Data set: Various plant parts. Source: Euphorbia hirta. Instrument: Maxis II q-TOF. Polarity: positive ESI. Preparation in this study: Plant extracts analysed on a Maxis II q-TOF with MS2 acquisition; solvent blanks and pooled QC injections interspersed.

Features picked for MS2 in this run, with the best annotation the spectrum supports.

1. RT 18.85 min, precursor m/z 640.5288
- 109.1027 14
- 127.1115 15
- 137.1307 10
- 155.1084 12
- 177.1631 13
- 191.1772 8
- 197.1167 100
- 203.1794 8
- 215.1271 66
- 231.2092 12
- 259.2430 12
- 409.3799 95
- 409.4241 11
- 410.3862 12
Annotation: Likely formula C41H66O4 ([M+NH4]+, ion C41H70NO4+).
Peak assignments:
231.2092: C17H27+
215.1271: C11H19O4+
203.1794: C15H23+
197.1167: C11H17O3+
177.1631: C13H21+
127.1115: C8H15O+

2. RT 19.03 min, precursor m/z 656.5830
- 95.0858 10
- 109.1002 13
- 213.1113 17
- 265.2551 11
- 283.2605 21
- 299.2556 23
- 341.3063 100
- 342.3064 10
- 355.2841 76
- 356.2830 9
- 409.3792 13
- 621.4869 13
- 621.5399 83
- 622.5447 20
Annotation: Composition C39H78NO6+; not identified further.
Peak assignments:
355.2841: C21H39O4+
341.3063: C24H39N+•
213.1113: C11H17O4+
109.1002: C8H13+
95.0858: C7H11+

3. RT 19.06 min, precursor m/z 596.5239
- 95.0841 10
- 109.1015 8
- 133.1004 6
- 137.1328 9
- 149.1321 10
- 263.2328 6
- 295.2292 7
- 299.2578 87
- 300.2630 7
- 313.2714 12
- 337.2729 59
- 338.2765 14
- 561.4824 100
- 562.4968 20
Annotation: Level 3: DG 15:0_18:2 | C36H66O5 | [M+NH4]+. Chain lengths come from the fragments; sn-positions and double-bond positions are open.
Peak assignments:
337.2729: C21H37O3+
299.2578: C18H35O3+
137.1328: C10H17+
109.1015: C8H13+

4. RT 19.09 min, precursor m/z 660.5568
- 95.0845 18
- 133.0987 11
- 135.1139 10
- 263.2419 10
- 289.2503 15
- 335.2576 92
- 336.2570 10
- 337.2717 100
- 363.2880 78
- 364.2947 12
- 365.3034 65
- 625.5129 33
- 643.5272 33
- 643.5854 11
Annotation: Tentative composition C41H74NO5+.
Peak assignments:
643.5272: C41H71O5+ (NH3 lost)
365.3034: C23H41O3+
363.2880: C23H39O3+
337.2717: C21H37O3+
335.2576: C21H35O3+
95.0845: C7H11+

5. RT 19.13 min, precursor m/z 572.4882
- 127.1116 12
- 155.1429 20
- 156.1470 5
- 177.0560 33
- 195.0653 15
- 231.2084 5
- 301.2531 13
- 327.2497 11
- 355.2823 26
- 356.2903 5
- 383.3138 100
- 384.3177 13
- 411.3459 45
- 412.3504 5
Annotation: triacylglycerol; TG 30:0; C33H62O6; [M+NH4]+.
Peak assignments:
411.3459: C25H47O4+
383.3138: C23H43O4+
355.2823: C21H39O4+
301.2531: C21H33O+
195.0653: C10H11O4+
155.1429: C10H19O+
127.1116: C8H15O+

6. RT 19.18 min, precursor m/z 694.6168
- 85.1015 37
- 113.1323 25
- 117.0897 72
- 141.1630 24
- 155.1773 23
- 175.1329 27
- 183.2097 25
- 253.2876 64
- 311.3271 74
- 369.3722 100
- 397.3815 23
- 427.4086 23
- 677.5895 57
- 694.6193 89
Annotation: Likely formula C39H80O8 ([M+NH4]+, ion C39H84NO8+). Likely class: Organooxygen compounds.
Peak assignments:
694.6193: C39H84NO8+ precursor
677.5895: C39H81O8+ (NH3 lost)
369.3722: C24H49O2+
253.2876: C18H37+
183.2097: C13H27+
175.1329: C9H19O3+
141.1630: C10H21+
113.1323: C8H17+
85.1015: C6H13+
Chance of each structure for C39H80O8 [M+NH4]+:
CCCCCCCCCCCCCCCCCCOC(C)COC(C)COC(C)COC(C)COC(C)COC(C)COC(C)CO: 0.08
CCCCCCCCCCCCCCCCCCOCC(C)OCC(C)OCC(C)OCC(C)OCC(C)OCC(C)OCC(C)O (in silico): 0.07
not listed: 0.85

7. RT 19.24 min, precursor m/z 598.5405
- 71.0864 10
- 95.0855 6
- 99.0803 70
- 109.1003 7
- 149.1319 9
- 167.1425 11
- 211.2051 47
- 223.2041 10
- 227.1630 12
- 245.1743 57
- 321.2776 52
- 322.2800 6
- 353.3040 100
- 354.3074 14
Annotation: Likely formula C36H68O5 ([M+NH4]+, ion C36H72NO5+).
Peak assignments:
353.3040: C22H41O3+
321.2776: C21H37O2+
245.1743: C13H25O4+
227.1630: C13H23O3+
211.2051: C14H27O+
167.1425: C11H19O+
109.1003: C8H13+
99.0803: C6H11O+
95.0855: C7H11+

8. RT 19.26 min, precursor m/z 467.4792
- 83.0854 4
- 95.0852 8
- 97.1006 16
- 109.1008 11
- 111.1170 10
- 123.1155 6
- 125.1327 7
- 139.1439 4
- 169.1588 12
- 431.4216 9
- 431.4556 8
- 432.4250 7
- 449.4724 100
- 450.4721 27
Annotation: Likely formula C31H62O2 ([M+H]+, ion C31H63O2+).
Peak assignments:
449.4724: C31H61O+ (H2O lost)
169.1588: C11H21O+
125.1327: C9H17+
111.1170: C8H15+
109.1008: C8H13+
97.1006: C7H13+
95.0852: C7H11+
83.0854: C6H11+

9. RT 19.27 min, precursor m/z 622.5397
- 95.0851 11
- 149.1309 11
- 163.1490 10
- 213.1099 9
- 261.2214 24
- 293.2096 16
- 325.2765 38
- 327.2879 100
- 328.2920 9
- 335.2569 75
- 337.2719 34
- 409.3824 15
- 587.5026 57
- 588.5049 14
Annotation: Composition C38H72NO5+; not identified further. Likely class: Glycerolipids.
Peak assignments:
587.5026: C38H67O4+ (H2O + NH3 lost)
337.2719: C21H37O3+
335.2569: C21H35O3+
327.2879: C20H39O3+
325.2765: C23H35N+•
293.2096: C18H29O3+
261.2214: C18H29O+
95.0851: C7H11+

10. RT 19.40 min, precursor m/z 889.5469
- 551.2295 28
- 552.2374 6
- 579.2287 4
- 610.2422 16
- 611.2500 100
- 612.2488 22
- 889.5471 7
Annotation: Likely formula C54H72N4O7 ([M+H]+, ion C54H73N4O7+).
Peak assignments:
889.5471: C54H73N4O7+ precursor
611.2500: C34H35N4O7+
610.2422: C34H34N4O7+•
552.2374: C34H34NO6+

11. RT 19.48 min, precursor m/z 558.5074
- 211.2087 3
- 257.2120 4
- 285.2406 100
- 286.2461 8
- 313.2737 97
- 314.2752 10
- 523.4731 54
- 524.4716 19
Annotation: diacylglycerol; DG 14:0_16:0; C33H64O5; [M+NH4]+. Branching and the place of the chain on the backbone are not determined.
Peak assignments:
313.2737: C19H37O3+
285.2406: C17H33O3+

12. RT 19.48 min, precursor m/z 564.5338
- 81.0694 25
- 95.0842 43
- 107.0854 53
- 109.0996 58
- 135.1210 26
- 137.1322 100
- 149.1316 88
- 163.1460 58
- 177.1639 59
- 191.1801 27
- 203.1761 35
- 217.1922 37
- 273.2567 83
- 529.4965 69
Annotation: Likely formula C36H66O3 ([M+NH4]+, ion C36H70NO3+).
Peak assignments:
529.4965: C36H65O2+ (H2O + NH3 lost)
273.2567: C20H33+
177.1639: C13H21+
137.1322: C10H17+
107.0854: C8H11+
81.0694: C6H9+

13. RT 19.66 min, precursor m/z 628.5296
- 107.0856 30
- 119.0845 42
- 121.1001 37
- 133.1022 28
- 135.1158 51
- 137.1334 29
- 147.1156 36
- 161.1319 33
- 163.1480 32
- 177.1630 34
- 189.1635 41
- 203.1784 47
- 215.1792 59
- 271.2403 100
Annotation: Likely formula C40H66O4 ([M+NH4]+, ion C40H70NO4+).
Peak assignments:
271.2403: C20H31+
215.1792: C16H23+
203.1784: C15H23+
189.1635: C14H21+
177.1630: C13H21+
163.1480: C12H19+
147.1156: C11H15+
119.0845: C9H11+
107.0856: C8H11+

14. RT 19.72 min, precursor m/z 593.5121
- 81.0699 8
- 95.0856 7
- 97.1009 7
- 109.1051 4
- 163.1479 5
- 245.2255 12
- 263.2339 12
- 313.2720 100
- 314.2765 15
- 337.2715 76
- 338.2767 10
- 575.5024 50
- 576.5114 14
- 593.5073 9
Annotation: Likely formula C37H68O5 ([M+H]+, ion C37H69O5+). Likely class: Glycerolipids.
Peak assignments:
593.5073: C37H69O5+ precursor
576.5114: C37H68O4+•
575.5024: C37H67O4+ (H2O lost)
337.2715: C21H37O3+
313.2720: C19H37O3+
245.2255: C18H29+
163.1479: C12H19+
97.1009: C7H13+
95.0856: C7H11+
81.0699: C6H9+

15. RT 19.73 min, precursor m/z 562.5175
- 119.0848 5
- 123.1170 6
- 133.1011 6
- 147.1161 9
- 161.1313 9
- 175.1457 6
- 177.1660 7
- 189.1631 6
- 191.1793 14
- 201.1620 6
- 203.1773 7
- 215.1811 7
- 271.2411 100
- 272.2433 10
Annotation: Likely formula C36H64O3 ([M+NH4]+, ion C36H68NO3+).
Peak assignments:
271.2411: C20H31+
191.1793: C14H23+
189.1631: C14H21+
147.1161: C11H15+
119.0848: C9H11+

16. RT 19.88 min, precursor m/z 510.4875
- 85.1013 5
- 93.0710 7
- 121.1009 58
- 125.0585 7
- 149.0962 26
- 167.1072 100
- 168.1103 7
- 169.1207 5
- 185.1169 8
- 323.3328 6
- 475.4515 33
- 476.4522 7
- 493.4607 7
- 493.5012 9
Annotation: Likely formula C32H60O3 ([M+NH4]+, ion C32H64NO3+).
Peak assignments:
493.4607: C32H61O3+ (NH3 lost)
475.4515: C32H59O2+ (H2O + NH3 lost)
185.1169: C10H17O3+
167.1072: C10H15O2+
149.0962: C10H13O+
125.0585: C7H9O2+
85.1013: C6H13+

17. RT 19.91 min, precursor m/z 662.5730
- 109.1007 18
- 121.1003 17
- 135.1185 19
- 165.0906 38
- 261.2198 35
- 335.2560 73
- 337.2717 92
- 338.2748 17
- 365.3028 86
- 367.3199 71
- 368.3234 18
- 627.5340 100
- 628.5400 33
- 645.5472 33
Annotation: Lipid: DG 38:4 (C41H72O5, [M+NH4]+). Sum composition; the individual chains are not resolved.
Peak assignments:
627.5340: C41H71O4+ (H2O + NH3 lost)
367.3199: C23H43O3+
365.3028: C23H41O3+
337.2717: C21H37O3+
335.2560: C21H35O3+
261.2198: C18H29O+
165.0906: C10H13O2+
109.1007: C8H13+

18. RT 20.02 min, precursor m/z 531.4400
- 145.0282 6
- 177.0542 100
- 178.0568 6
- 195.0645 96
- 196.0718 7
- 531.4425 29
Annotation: Composition C34H59O4+; not identified further. Likely class: Cinnamic acids and derivatives.
Peak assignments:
531.4425: C34H59O4+ precursor
195.0645: C10H11O4+
177.0542: C10H9O3+
145.0282: C9H5O2+
